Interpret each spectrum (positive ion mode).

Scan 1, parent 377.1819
strong (>30%): 120.0809 [C8H10N+] 155.0817 [C7H11N2O2+] 212.1033 [C9H14N3O3+] 233.1288 [C13H17N2O2+] 280.1294 [C13H18N3O4+] 377.1822 [C18H25N4O5+ precursor]
medium (5-30%): 116.0708 [C5H10NO2+] 127.0867 [C6H11N2O+] 129.1024 158.0967 [C11H12N+] 166.0865 [C9H12NO2+] 167.0818 [C8H11N2O2+] 184.1083 [C8H14N3O2+] 213.0873 [C9H13N2O4+] 234.1329 246.0765 [C13H12NO4+] 263.1031 [C13H15N2O4+] 314.1502 [C17H20N3O3+]
Annotation: Likely formula C18H24N4O5 ([M+H]+, ion C18H25N4O5+). (p = 0.81). Retention 106 s.
Chance of each structure for C18H24N4O5 [M+H]+: 0.20 O=C(CNC(=O)C1CCCN1)NCC(=O)NC(Cc1ccccc1)C(=O)O; 0.07 Pro-Asn-Phe, NC(=O)CC(NC(=O)C1CCCN1)C(=O)NC(Cc1ccccc1)C(=O)O; 0.73 not listed

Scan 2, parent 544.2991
strong (>30%): 157.0974 [C7H13N2O2+] 185.0924 [C8H13N2O3+] 229.1552 [C11H21N2O3+] 256.1660 [C12H22N3O3+] 314.1351 [C13H20N3O6+] 431.2135 [C18H31N4O8+]
medium (5-30%): 102.0551 [C4H8NO2+] 129.1024 132.1021 [C6H14NO2+] 183.1131 [C9H15N2O2+] 187.1081 [C8H15N2O3+] 201.1236 [C9H17N2O3+] 217.1186 [C9H17N2O4+] 227.1031 [C10H15N2O4+] 229.1188 [C10H17N2O4+] 296.1248 [C13H18N3O5+] 385.2085 [C17H29N4O6+] 413.2033 [C18H29N4O7+]
Annotation: Likely formula C24H41N5O9 ([M+H]+, ion C24H42N5O9+). (p = 0.96). Retention 142 s.
Chance of each structure for C24H41N5O9 [M+H]+: 0.10 CC(C)CC(NC(=O)C(NC(=O)C(CCC(=O)O)NC(=O)C1CCCN1C(=O)C(N)CO)C(C)C)C(=O)O (in silico); 0.05 CCC(C)C(NC(=O)C(NC(=O)C(CCC(=O)O)NC(=O)C1CCCN1C(=O)C(N)CO)C(C)C)C(=O)O (in silico); 0.85 not listed

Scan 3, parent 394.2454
strong (>30%): 234.1241 [C12H16N3O2+] 235.1557 [C12H19N4O+] 263.1507 [C13H19N4O2+] 281.1613 [C13H21N4O3+]
medium (5-30%): 110.0714 [C5H8N3+] 129.1025 207.0881 [C9H11N4O2+] 236.1599 347.2080 [C18H27N4O3+] 394.2455 [C19H32N5O4+ precursor]
weak (<5%): 120.0810 [C8H10N+] 122.0714 136.0759 166.0867 213.1235 264.1545 269.1611 [C12H21N4O3+] 282.1652
Annotation: Ion C19H32N5O4+; neutral C19H31N5O4, RDBE 7; structure open. Retention 147 s.

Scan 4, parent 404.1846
strong (>30%): 130.0688 [C6H12NS+] 174.0586 [C7H12NO2S+] 201.1054 [C9H17N2OS+] 202.0535 [C8H12NO3S+] 245.0955 [C10H17N2O3S+] 273.0907 [C11H17N2O4S+]
medium (5-30%): 104.0530 [C4H10NS+] 116.0706 [C5H10NO2+] 120.0810 [C8H10N+] 129.1025 132.1020 [C6H14NO2+] 158.0636 [C7H12NOS+] 203.1393 [C9H19N2O3+] 225.0874 [C10H13N2O4+] 227.0852 [C10H15N2O2S+] 229.1008 [C10H17N2O2S+] 229.1550 [C11H21N2O3+] 263.1394 [C14H19N2O3+]
Annotation: Likely formula C17H29N3O6S ([M+H]+, ion C17H30N3O6S+). Class: Carboxylic acids and derivatives. (p = 0.96). Retention 176 s.

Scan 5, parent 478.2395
strong (>30%): 153.0661 [C7H9N2O2+] 185.0923 [C8H13N2O3+] 203.1028 [C8H15N2O4+] 221.1136 [C8H17N2O5+] 298.1038 [C14H18O7+•]
medium (5-30%): 120.0657 [C4H10NO3+] 127.1119 [C8H15O+] 130.0501 [C5H8NO3+] 159.0767 [C6H11N2O3+] 169.0610 [C7H9N2O3+] 272.1246 [C11H18N3O5+] 279.1708 [C15H23N2O3+] 280.0932 316.1144 [C12H18N3O7+] 348.2041 [C19H28N2O4+•] 380.1824 [C18H26N3O6+] 406.1979 [C20H28N3O6+] 424.2083 [C20H30N3O7+]
Annotation: Likely formula C20H35N3O10 ([M+H]+, ion C20H36N3O10+). (p = 0.96). Retention 218 s.

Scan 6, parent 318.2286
strong (>30%): 102.0551 [C4H8NO2+] 120.0657 [C4H10NO3+]
medium (5-30%): 113.0599 [C6H9O2+] 163.1485 [C12H19+] 181.1588 [C12H21O+] 259.1809 282.2069 [C16H28NO3+] 300.2174 [C16H30NO4+] 301.2033 318.2292 [C16H32NO5+ precursor]
weak (<5%): 107.0858 111.0806 121.1013 [C9H13+] 123.0806 [C8H11O+] 198.1852 231.1863 277.1048 301.2294
Annotation: Likely formula C16H31NO5 ([M+H]+, ion C16H32NO5+). Class: Carboxylic acids and derivatives. (p = 1.00). Retention 329 s.

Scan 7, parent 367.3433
strong (>30%): 308.2953 [C20H38NO+] 367.3436 [C21H43N4O+ precursor]
medium (5-30%): 309.2987 350.3171 [C21H40N3O+]
weak (<5%): 290.2847 306.2797 349.3332 351.3205
Annotation: Likely formula C21H42N4O ([M+H]+, ion C21H43N4O+). (p = 0.98). Retention 336 s.
Chance of each structure for C21H42N4O [M+H]+: 0.17 N-[2-(diaminomethylideneamino)ethyl]octadec-9-enamide, CCCCCCCCC=CCCCCCCCC(=O)NCCN=C(N)N; 0.03 CCCCCCC=CCCCCCCCCNC(=O)CCCN=C(N)N (in silico); 0.80 not listed

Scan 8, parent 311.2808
strong (>30%): 252.2326 [C16H30NO+] 311.2809 [C17H35N4O+ precursor]
medium (5-30%): 253.2360 294.2544 [C17H32N3O+]
weak (<5%): 123.0418 234.2221 293.2701 295.2583
Annotation: Likely formula C17H34N4O ([M+H]+, ion C17H35N4O+). (p = 0.74). Retention 336 s.

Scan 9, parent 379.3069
strong (>30%): 302.2483 [C20H32NO+] 319.2749 [C20H35N2O+]
medium (5-30%): 290.2482 [C19H32NO+] 320.2781 344.2702 [C21H34N3O+] 361.2968 [C21H37N4O+] 379.3073 [C21H39N4O2+ precursor]
weak (<5%): 128.0819 156.0771 [C6H10N3O2+] 224.2377 [C15H30N+] 303.2517 362.3004
Annotation: Ion formula C21H39N4O2+; adduct and structure open. (p = 0.99). Retention 348 s.

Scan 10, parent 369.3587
strong (>30%): 310.3107 [C20H40NO+] 369.3593 [C21H45N4O+ precursor]
medium (5-30%): 311.3141 352.3327 [C21H42N3O+]
weak (<5%): 123.0417 292.3001 308.2950 309.2979 351.3485 353.3358
Annotation: Likely formula C21H44N4O ([M+H]+, ion C21H45N4O+). (p = 0.97). Retention 364 s.
Chance of each structure for C21H44N4O [M+H]+: 0.20 N-[4-(diaminomethylideneamino)butyl]hexadecanamide, CCCCCCCCCCCCCCCC(=O)NCCCCN=C(N)N; 0.80 not listed

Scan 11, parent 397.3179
strong (>30%): 397.3179 [C21H41N4O3+ precursor]
medium (5-30%): 172.1083 [C7H14N3O2+] 338.2697 [C20H36NO3+] 380.2914 [C21H38N3O3+]
weak (<5%): 112.0870 [C5H10N3+] 115.0868 [C5H11N2O+] 123.0418 123.0805 [C8H11O+] 130.0865 [C6H12NO2+] 140.0819 173.0923 [C7H13N2O3+] 173.1118 209.0789 267.1221 337.2856 [C20H37N2O2+] 339.2731 365.2918 [C20H37N4O2+] 381.2948
Annotation: Tentative composition C21H41N4O3+. (p = 0.51). Retention 372 s.

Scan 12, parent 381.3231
strong (>30%): 321.2906 [C20H37N2O+]
medium (5-30%): 292.2637 [C19H34NO+] 304.2639 [C20H34NO+] 322.2938 346.2857 [C21H36N3O+] 363.3123 [C21H39N4O+] 381.3235 [C21H41N4O2+ precursor]
weak (<5%): 128.0820 156.0771 [C6H10N3O2+] 226.2533 305.2678 364.3160
Annotation: Tentative composition C21H41N4O2+. (p = 0.87). Retention 376 s.

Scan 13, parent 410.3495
strong (>30%): 410.3497 [C22H44N5O2+ precursor]
medium (5-30%): 115.0868 [C5H11N2O+] 140.0820 [C6H10N3O+] 393.3231 [C22H41N4O2+]
weak (<5%): 112.0871 [C5H10N3+] 114.1028 [C5H12N3+] 130.0976 [C5H12N3O+] 157.1087 [C6H13N4O+] 195.1231 237.2216 [C16H29O+] 254.2484 [C16H32NO+] 329.1166 333.2910 [C21H37N2O+] 348.3016 [C21H38N3O+] 351.3011 [C21H39N2O2+] 375.3125 [C22H39N4O+] 376.2963 394.3255
Annotation: Likely formula C22H43N5O2 ([M+H]+, ion C22H44N5O2+). (p = 0.88). Retention 379 s.

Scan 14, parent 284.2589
strong (>30%): 238.2533 [C16H32N+]
medium (5-30%): 239.2567 284.2588 [C17H34NO2+ precursor]
weak (<5%): 109.1014
Annotation: Ion formula C17H34NO2+; adduct and structure open. Class: Carboxylic acids and derivatives. (p = 1.00). Retention 384 s.

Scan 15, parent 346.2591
strong (>30%): 102.0551 [C4H8NO2+] 120.0656 [C4H10NO3+]
medium (5-30%): 191.1796 209.1902 [C14H25O+] 310.2380 [C18H32NO3+] 328.2486 [C18H34NO4+]
weak (<5%): 103.0584 109.1013 121.0689 121.1013 [C9H13+] 135.1169 146.0450 226.2169 282.2431
Annotation: Likely formula C18H35NO5 ([M+H]+, ion C18H36NO5+). Class: Carboxylic acids and derivatives. (p = 0.99). Retention 391 s.

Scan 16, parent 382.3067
strong (>30%): 140.0820 [C6H10N3O+] 322.2745 [C20H36NO2+] 382.3069 [C21H40N3O3+ precursor]
medium (5-30%): 323.2778 364.2963 [C21H38N3O2+]
weak (<5%): 123.0418 124.0871 [C6H10N3+] 141.0853 304.2641 346.2856 [C21H36N3O+] 365.2997
Annotation: Ion formula C21H40N3O3+; adduct and structure open. (p = 0.99). Retention 394 s.

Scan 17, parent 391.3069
strong (>30%): 138.0664 [C6H8N3O+]
medium (5-30%): 114.0552 [C5H8NO2+] 155.0930 [C6H11N4O+] 253.2643 [C16H33N2+] 391.3066 [C22H39N4O2+ precursor]
weak (<5%): 139.0698 149.0236 254.2680 321.2906 331.2753 [C21H35N2O+] 363.3127 373.2967
Annotation: Formula only (level 4): C22H38N4O2, [M+H]+. Retention 407 s.

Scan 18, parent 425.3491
strong (>30%): 425.3492 [C23H45N4O3+ precursor]
medium (5-30%): 172.1082 [C7H14N3O2+] 366.3006 [C22H40NO3+] 408.3226 [C23H42N3O3+]
weak (<5%): 112.0871 [C5H10N3+] 115.0867 [C5H11N2O+] 130.0864 [C6H12NO2+] 173.0923 [C7H13N2O3+] 173.1117 365.3166 [C22H41N2O2+] 367.3039 383.3276 393.3230 [C22H41N4O2+] 409.3260
Annotation: Likely formula C23H44N4O3 ([M+H]+, ion C23H45N4O3+). Class: Carboxylic acids and derivatives. (p = 0.88). Retention 413 s.

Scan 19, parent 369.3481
strong (>30%): 322.3108 [C21H40NO+] 351.3373 [C22H43N2O+]
medium (5-30%): 323.3141 352.3212 [C22H42NO2+] 352.3410 369.3488 [C22H45N2O2+ precursor]
Annotation: Likely formula C22H44N2O2 ([M+H]+, ion C22H45N2O2+). (p = 0.95). Retention 417 s.

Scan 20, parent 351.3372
strong (>30%): 322.3110 [C21H40NO+]
medium (5-30%): 323.3144 351.3376 [C22H43N2O+ precursor]
weak (<5%): 123.0805
Annotation: Ion formula C22H43N2O+; adduct and structure open. (p = 0.99). Retention 417 s.

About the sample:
Organism: Paraburkholderia sp. GV073
Instrument: Q Exactive
Preparation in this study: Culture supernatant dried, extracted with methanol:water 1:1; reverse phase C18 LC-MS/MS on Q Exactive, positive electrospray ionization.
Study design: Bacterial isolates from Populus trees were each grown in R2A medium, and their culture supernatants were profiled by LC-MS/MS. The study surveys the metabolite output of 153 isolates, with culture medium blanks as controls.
Material: culture supernatant
Medium: R2A
Strain: Paraburkholderia sp. GV073
Method: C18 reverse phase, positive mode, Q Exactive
Extract: methanol-water (1:1)
Data set: Populus trees 153 microbial isolates
